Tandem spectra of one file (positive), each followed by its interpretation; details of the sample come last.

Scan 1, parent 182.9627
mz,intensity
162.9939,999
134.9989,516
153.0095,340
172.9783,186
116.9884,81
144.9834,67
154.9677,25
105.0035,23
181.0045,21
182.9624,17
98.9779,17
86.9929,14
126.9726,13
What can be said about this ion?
No confident match or formula. Retention time: 9.9 min. CE 30.

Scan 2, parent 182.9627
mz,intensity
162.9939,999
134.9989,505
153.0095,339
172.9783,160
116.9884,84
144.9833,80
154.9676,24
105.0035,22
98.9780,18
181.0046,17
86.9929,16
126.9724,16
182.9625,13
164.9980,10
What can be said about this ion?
Unassigned. Retention time: 9.8 min. CE 30.

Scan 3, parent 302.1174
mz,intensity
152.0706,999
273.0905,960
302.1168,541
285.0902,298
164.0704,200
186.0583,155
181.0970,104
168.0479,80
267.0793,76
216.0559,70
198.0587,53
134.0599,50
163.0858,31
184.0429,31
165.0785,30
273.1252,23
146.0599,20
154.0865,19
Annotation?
Likely formula C12H19N3O4S ([M+H]+, ion C12H20N3O4S+). Retention time: 9.7 min. CE 30.
Fragment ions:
- 134.0599 C8H8NO+
- 152.0706 C8H10NO2+
- 164.0704 C9H10NO2+
- 168.0479 C8H10NOS+
- 181.0970 C9H13N2O2+
- 186.0583 C8H12NO2S+
- 198.0587 C9H12NO2S+
- 267.0793 C12H15N2O3S+ (loss of H2O + NH3)
- 273.0905 C11H17N2O4S+ (loss of CH3N)
- 285.0902 C12H17N2O4S+ (loss of NH3)
- 302.1168 C12H20N3O4S+ (precursor)

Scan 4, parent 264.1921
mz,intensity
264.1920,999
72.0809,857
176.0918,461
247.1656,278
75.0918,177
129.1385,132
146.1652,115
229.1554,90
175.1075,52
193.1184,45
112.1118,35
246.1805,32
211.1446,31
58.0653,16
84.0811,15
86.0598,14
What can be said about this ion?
Likely formula C11H25N3O4 ([M+H]+, ion C11H26N3O4+). Retention time: 9.6 min. CE 30.
Fragment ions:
- 72.0809 C4H10N+
- 75.0918 C3H11N2+
- 112.1118 C7H14N+
- 129.1385 C7H17N2+
- 146.1652 C7H20N3+
- 175.1075 C7H15N2O3+ (loss of C4H11NO)
- 176.0918 C7H14NO4+ (loss of C4H12N2)
- 193.1184 C7H17N2O4+ (loss of C4H9N)
- 229.1554 C11H21N2O3+ (loss of H2O + NH3)
- 247.1656 C11H23N2O4+ (loss of NH3)
- 264.1920 C11H26N3O4+ (precursor)

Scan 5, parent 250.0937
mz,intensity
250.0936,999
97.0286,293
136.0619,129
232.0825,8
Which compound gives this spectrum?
Ion formula C10H12N5O3+; adduct and structure open. May be an in-source fragment. Retention time: 9.6 min. CE 30.
Fragment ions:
- 97.0286 C5H5O2+
- 136.0619 C5H6N5+
- 250.0936 C10H12N5O3+ (precursor)

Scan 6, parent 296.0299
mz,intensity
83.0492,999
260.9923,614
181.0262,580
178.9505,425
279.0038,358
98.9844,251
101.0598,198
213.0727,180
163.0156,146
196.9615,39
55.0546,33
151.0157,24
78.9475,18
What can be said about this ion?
Likely formula C5H12O9P2 ([M+NH4]+, ion C5H16NO9P2+). Retention time: 9.7 min. CE 30.
Fragment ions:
- 83.0492 C5H7O+
- 98.9844 H4O4P+
- 101.0598 C5H9O2+
- 178.9505 H5O7P2+
- 260.9923 C5H11O8P2+ (loss of H2O + NH3)
- 279.0038 C5H13O9P2+ (loss of NH3)
Ranked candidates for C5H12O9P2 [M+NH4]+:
- 3-Methyl-1,2,3,4-tetrahydroxybutane-1,3-cyclic bisphosphate, CC1(CO)OP(=O)(O)OP(=O)(O)OCC1O: 42%
- O=P(O)(O)OP(=O)(O)OCC1OCCC1O: 23%
- something else: 35%

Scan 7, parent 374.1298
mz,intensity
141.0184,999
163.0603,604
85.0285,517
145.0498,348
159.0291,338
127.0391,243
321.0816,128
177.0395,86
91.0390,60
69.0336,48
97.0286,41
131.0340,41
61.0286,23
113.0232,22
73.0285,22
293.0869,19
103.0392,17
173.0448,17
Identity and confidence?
Likely formula C12H20O12 ([M+NH4]+, ion C12H24NO12+). Likely class: Organooxygen compounds. Retention time: 9.8 min. CE 30.
Fragment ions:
- 69.0336 C4H5O+
- 85.0285 C4H5O2+
- 91.0390 C3H7O3+
- 97.0286 C5H5O2+
- 127.0391 C6H7O3+
- 131.0340 C5H7O4+
- 141.0184 C6H5O4+
- 145.0498 C6H9O4+
- 159.0291 C6H7O5+
- 163.0603 C6H11O5+
- 177.0395 C6H9O6+
- 321.0816 C12H17O10+ (loss of 2 H2O + NH3)

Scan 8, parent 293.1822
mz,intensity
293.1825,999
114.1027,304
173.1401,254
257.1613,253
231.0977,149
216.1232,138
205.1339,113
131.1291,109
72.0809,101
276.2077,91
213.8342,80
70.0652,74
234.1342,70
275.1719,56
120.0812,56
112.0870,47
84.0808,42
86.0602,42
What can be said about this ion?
Likely formula C11H24N4O5 ([M+H]+, ion C11H25N4O5+). Retention time: 9.6 min. CE 30.
Fragment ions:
- 70.0652 C4H8N+
- 72.0809 C4H10N+
- 84.0808 C5H10N+
- 86.0602 C4H8NO+
- 112.0870 C5H10N3+
- 114.1027 C5H12N3+
- 120.0812 C8H10N+
- 131.1291 C5H15N4+
- 173.1401 C7H17N4O+
- 216.1232 C10H18NO4+ (loss of CH7N3O)
- 234.1342 C10H20NO5+ (loss of CH5N3)
- 257.1613 C11H21N4O3+ (loss of 2 H2O)
- 275.1719 C11H23N4O4+ (loss of H2O)
- 293.1825 C11H25N4O5+ (precursor)
Ranked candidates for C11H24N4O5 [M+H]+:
- NC(N)=NCCCCNCC(=O)C(O)C(O)C(O)CO (in silico): 10%
- NC(N)=NCCCCNC(C=O)C(O)C(O)C(O)CO (in silico): 5%
- NC(N)=NCCCCNCC1(O)OCC(O)C(O)C1O (in silico): 3%
- something else: 82%

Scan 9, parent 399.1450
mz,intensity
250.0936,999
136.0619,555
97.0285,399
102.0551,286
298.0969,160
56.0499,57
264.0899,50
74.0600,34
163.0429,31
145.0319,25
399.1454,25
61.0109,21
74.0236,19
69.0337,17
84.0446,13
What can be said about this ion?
Putatively S-adenosyl-L-methionine (C15H22N6O5S, [M+H]+): C[S+](CCC(N)C(=O)[O-])CC1OC(n2cnc3c(N)ncnc32)C(O)C1O. Retention time: 9.7 min. CE 30.
Fragment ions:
- 56.0499 C3H6N+
- 61.0109 C2H5S+
- 69.0337 C4H5O+
- 74.0236 C2H4NO2+
- 74.0600 C3H8NO+
- 84.0446 C4H6NO+
- 97.0285 C5H5O2+
- 102.0551 C4H8NO2+
- 136.0619 C5H6N5+ protonated adenine
- 145.0319 C6H9O2S+
- 163.0429 C6H11O3S+
- 250.0936 C10H12N5O3+ (*CC1OC(n2cnc3c(N)ncnc32)C(O)C1O)
- 264.0899 C10H18NO5S+ (*C1OC(C[S+](C)CCC(N)C(=O)[O-])C(O)C1O)
- 298.0969 C11H16N5O3S+
- 399.1454 C15H23N6O5S+ (precursor)

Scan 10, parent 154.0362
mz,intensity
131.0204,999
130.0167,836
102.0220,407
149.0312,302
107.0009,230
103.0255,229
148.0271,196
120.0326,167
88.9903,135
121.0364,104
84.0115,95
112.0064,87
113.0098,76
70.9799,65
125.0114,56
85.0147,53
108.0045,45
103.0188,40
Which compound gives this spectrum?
Unknown. Retention time: 9.8 min. CE 30.

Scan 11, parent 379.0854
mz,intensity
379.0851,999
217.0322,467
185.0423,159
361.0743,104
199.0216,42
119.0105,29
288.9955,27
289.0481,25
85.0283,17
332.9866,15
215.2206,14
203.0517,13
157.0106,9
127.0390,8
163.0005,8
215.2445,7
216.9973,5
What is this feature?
Likely formula C12H20O12 ([M+Na]+, ion C12H20NaO12+). Retention time: 9.8 min. CE 30.
Fragment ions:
- 119.0105 C5H4NaO2+
- 185.0423 C6H10NaO5+
- 199.0216 C6H8NaO6+
- 217.0322 C6H10NaO7+
- 361.0743 C12H18NaO11+ (loss of H2O)
- 379.0851 C12H20NaO12+ (precursor)

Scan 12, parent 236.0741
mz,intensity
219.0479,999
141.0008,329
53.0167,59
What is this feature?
Ion formula C12H14NO2S+; adduct and structure open. Retention time: 10.1 min. CE 30.
Fragment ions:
- 141.0008 C6H5O2S+ (loss of C6H9N)
- 219.0479 C12H11O2S+ (loss of NH3)

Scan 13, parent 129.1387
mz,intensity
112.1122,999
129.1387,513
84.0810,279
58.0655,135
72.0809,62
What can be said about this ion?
Likely formula C7H16N2 ([M+H]+, ion C7H17N2+). Likely class: Organonitrogen compounds. Retention time: 10.0 min. CE 30.
Fragment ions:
- 58.0655 C3H8N+ (loss of C4H9N)
- 72.0809 C4H10N+ (loss of C3H7N)
- 84.0810 C5H10N+ (loss of C2H7N)
- 112.1122 C7H14N+ (loss of NH3)
- 129.1387 C7H17N2+ (precursor)
Ranked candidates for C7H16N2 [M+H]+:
- 3-pyrrolidin-1-ylpropan-1-amine, NCCCN1CCCC1: 23%
- something else: 77%

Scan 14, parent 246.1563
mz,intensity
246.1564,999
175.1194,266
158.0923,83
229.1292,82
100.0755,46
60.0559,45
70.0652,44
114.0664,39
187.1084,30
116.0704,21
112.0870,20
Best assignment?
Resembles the [M+H]+ spectrum of 2-(2-amino-5-carbamimidamidopentanamido)-3-methylpentanoic acid (CCC(C)C(NC(=O)C(N)CCCN=C(N)N)C(=O)O, m/z 288.2030); the precursor differs by -C3H6. So [M+H]+ of C9H19N5O3. The formula is firmer than the structure. Retention time: 9.6 min. CE 30.
Fragment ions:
- 70.0652 C4H8N+
- 112.0870 C5H10N3+
- 114.0664 C4H8N3O+
- 116.0704 C5H10NO2+
- 158.0923 C6H12N3O2+ (loss of C3H8N2O)
- 175.1194 C6H15N4O2+ (loss of C3H5NO)
- 187.1084 C8H15N2O3+ (loss of CH5N3)
- 229.1292 C9H17N4O3+ (loss of NH3)
- 246.1564 C9H20N5O3+ (precursor)

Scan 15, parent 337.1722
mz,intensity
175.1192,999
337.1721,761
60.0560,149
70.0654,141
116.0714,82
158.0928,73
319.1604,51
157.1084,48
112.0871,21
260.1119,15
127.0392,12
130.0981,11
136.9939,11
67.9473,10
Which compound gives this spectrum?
Likely formula C12H24N4O7 ([M+H]+, ion C12H25N4O7+). Retention time: 9.7 min. CE 30.
Fragment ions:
- 70.0654 C4H8N+
- 116.0714 C5H10NO2+
- 157.1084 C6H13N4O+
- 158.0928 C6H12N3O2+
- 175.1192 C6H15N4O2+
- 337.1721 C12H25N4O7+ (precursor)
Ranked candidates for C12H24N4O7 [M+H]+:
- N2-Fructopyranosylarginine, N=C(N)NCCCC(NCC1(O)OCC(O)C(O)C1O)C(=O)O: 7%
- N=C(N)N(CCCC(N)C(=O)O)CC1(O)OCC(O)C(O)C1O: 3%
- something else: 90%

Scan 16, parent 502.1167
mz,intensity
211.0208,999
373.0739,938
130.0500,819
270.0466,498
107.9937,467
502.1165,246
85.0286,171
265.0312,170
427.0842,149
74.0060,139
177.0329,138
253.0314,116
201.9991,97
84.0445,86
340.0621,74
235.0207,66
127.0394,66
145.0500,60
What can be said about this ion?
Likely formula C16H27N3O11S2 ([M+H]+, ion C16H28N3O11S2+). Likely class: Carboxylic acids and derivatives. Retention time: 9.8 min. CE 30.
Fragment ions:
- 74.0060 C2H4NS+
- 84.0445 C4H6NO+
- 85.0286 C4H5O2+
- 127.0394 C6H7O3+
- 130.0500 C5H8NO3+
- 145.0500 C6H9O4+
- 340.0621 C9H14N3O11+
- 373.0739 C11H21N2O8S2+
- 427.0842 C14H23N2O9S2+ (loss of C2H5NO2)
- 502.1165 C16H28N3O11S2+ (precursor)
Ranked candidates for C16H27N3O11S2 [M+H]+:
- NC(CCC(=O)NC(CSSC1OC(CO)C(O)C(O)C1O)C(=O)NCC(=O)O)C(=O)O (in silico): 22%
- something else: 78%

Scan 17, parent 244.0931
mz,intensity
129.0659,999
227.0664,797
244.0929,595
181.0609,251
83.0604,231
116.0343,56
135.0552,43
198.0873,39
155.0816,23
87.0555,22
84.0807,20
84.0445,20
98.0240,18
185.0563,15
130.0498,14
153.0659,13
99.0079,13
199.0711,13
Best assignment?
Likely formula C9H13N3O5 ([M+H]+, ion C9H14N3O5+). Retention time: 9.5 min. CE 30.
Fragment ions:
- 83.0604 C4H7N2+
- 116.0343 C4H6NO3+
- 129.0659 C5H9N2O2+
- 135.0552 C7H7N2O+
- 181.0609 C8H9N2O3+ (loss of CH5NO2)
- 227.0664 C9H11N2O5+ (loss of NH3)
- 244.0929 C9H14N3O5+ (precursor)
Ranked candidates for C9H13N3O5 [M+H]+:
- gamma-Glutamyl-beta-cyanoalanine, N#CCC(NC(=O)CCC(N)C(=O)O)C(=O)O: 6%
- N#CCCC(NC(=O)CC(N)C(=O)O)C(=O)O (in silico): 6%
- something else: 88%

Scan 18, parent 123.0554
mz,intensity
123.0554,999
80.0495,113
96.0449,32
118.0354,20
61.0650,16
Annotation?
Likely formula C6H6N2O ([M+H]+, ion C6H7N2O+). Retention time: 10.1 min. CE 30.
Fragment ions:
- 80.0495 C5H6N+ (loss of HNCO)
- 96.0449 C5H6NO+ (loss of HCN)
- 123.0554 C6H7N2O+ (precursor)
Ranked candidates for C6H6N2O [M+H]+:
- Nicotinamide, NC(=O)c1cccnc1: 30%
- Isonicotinamide, NC(=O)c1ccncc1: 30%
- something else: 40%

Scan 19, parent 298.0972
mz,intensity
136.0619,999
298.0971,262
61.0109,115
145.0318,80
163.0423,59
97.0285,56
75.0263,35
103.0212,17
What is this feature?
[M+H]+ of 5'-methylthioadenosine (C11H15N5O3S); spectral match. CSCC1OC(n2cnc3c(N)ncnc32)C(O)C1O. Retention time: 9.7 min. CE 30.
Fragment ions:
- 61.0109 C2H5S+
- 75.0263 C3H7S+
- 97.0285 C5H5O2+
- 103.0212 C4H7OS+
- 136.0619 C5H6N5+ protonated adenine
- 145.0318 C6H9O2S+
- 163.0423 C6H11O3S+ (*C1OC(CSC)C(O)C1O)
- 298.0971 C11H16N5O3S+ (precursor)

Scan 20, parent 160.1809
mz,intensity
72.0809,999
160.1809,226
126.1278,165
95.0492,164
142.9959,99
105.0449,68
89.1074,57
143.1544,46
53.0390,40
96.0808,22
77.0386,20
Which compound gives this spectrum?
Ion formula C8H22N3+; adduct and structure open. Likely class: Organonitrogen compounds. Retention time: 10.0 min. CE 30.
Fragment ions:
- 53.0390 C4H5+
- 72.0809 C4H10N+ (loss of C4H12N2)
- 89.1074 C4H13N2+ (loss of C4H9N)
- 143.1544 C8H19N2+ (loss of NH3)
- 160.1809 C8H22N3+ (precursor)

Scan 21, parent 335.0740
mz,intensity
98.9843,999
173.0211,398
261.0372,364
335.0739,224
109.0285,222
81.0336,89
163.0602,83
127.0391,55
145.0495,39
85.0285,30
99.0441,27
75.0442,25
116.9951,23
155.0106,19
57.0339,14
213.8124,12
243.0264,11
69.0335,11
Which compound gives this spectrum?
Likely formula C9H19O11P ([M+H]+, ion C9H20O11P+). Likely class: Glycerophospholipids. Retention time: 9.8 min. CE 30.
Fragment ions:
- 81.0336 C5H5O+
- 98.9843 H4O4P+
- 109.0285 C6H5O2+
- 127.0391 C6H7O3+
- 163.0602 C6H11O5+
- 173.0211 C3H10O6P+
- 261.0372 C6H14O9P+ (loss of C3H6O2)
- 335.0739 C9H20O11P+ (precursor)
Ranked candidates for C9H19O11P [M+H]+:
- Glycerylphosphoinositol, O=P(O)(OCC(O)CO)OC1C(O)C(O)C(O)C(O)C1O: 39%
- O=P(O)(OCC(O)CO)OC1OC(CO)C(O)C(O)C1O: 4%
- O=P(O)(OC(CO)CO)OC1C(O)C(O)C(O)C(O)C1O (in silico): 3%
- something else: 54%

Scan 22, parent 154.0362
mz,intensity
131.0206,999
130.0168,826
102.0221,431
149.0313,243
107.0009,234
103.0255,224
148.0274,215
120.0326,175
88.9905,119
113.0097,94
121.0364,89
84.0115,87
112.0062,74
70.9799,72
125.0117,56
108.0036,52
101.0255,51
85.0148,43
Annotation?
No annotation. Retention time: 9.9 min. CE 30.

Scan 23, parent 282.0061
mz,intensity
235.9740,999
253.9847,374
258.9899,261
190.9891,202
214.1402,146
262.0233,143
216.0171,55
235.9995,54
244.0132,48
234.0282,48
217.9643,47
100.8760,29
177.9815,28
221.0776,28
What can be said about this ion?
Unknown. Retention time: 10.1 min. CE 30.

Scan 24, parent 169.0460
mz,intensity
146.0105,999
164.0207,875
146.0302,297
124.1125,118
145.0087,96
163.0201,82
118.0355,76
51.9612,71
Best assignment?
Not annotated. Retention time: 10.1 min. CE 30.

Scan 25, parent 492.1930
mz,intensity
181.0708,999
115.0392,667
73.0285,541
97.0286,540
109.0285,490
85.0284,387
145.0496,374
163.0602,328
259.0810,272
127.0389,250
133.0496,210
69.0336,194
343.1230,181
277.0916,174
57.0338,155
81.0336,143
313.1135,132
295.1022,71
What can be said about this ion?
Likely formula C17H30O15 ([M+NH4]+, ion C17H34NO15+). Retention time: 9.7 min. CE 30.
Fragment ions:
- 57.0338 C3H5O+
- 69.0336 C4H5O+
- 73.0285 C3H5O2+
- 81.0336 C5H5O+
- 85.0284 C4H5O2+
- 97.0286 C5H5O2+
- 109.0285 C6H5O2+
- 115.0392 C5H7O3+
- 127.0389 C6H7O3+
- 133.0496 C5H9O4+
- 145.0496 C6H9O4+
- 163.0602 C6H11O5+
- 181.0708 C6H13O6+
- 259.0810 C11H15O7+
- 295.1022 C11H19O9+
- 313.1135 C11H21O10+
- 343.1230 C12H23O11+

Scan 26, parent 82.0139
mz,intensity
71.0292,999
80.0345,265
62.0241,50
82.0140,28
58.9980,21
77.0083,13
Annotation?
No confident match or formula. Retention time: 9.9 min. CE 30.

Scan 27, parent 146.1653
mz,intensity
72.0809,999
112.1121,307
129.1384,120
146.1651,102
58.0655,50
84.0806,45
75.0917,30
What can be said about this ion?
Level 2: spermidine | C7H19N3 | [M+H]+ | NCCCCNCCCN. Retention time: 10.0 min. CE 30.
Fragment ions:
- 58.0655 C3H8N+ (loss of C4H12N2)
- 72.0809 C4H10N+ (*CCCCN)
- 75.0917 C3H11N2+ (loss of C4H9N)
- 129.1384 C7H17N2+ (loss of NH3)
- 146.1651 C7H20N3+ (precursor)

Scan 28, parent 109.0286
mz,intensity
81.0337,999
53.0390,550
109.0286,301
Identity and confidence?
Ion formula C6H5O2+; adduct and structure open. Retention time: 9.5 min. CE 30.
Fragment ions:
- 53.0390 C4H5+ (loss of C2O2)
- 81.0337 C5H5O+ (loss of CO)
- 109.0286 C6H5O2+ (precursor)

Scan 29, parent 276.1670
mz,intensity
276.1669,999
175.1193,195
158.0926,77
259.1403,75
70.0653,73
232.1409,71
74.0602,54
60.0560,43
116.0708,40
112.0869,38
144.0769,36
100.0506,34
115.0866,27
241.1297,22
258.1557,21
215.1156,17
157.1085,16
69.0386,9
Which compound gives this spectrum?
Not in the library, but it fragments like Valylarginine (CC(C)C(N)C(=O)NC(CCCN=C(N)N)C(=O)O) offset by +1.9793 = +O -CH2. That gives C10H21N5O4 ([M+H]+). The link is tentative. Retention time: 9.6 min. CE 30.
Fragment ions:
- 70.0653 C4H8N+
- 74.0602 C3H8NO+
- 112.0869 C5H10N3+
- 115.0866 C5H11N2O+
- 116.0708 C5H10NO2+
- 144.0769 C5H10N3O2+
- 157.1085 C6H13N4O+
- 158.0926 C6H12N3O2+
- 175.1193 C6H15N4O2+
- 241.1297 C10H17N4O3+ (loss of H2O + NH3)
- 258.1557 C10H20N5O3+ (loss of H2O)
- 259.1403 C10H19N4O4+ (loss of NH3)
- 276.1669 C10H22N5O4+ (precursor)

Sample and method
Organism or sample type: Arabidopsis thaliana
MS platform: Thermo Q Exactive HF hybrid Orbitrap
Run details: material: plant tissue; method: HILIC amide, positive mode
Project: Arabidopsis Nit1 knockout metabolomics
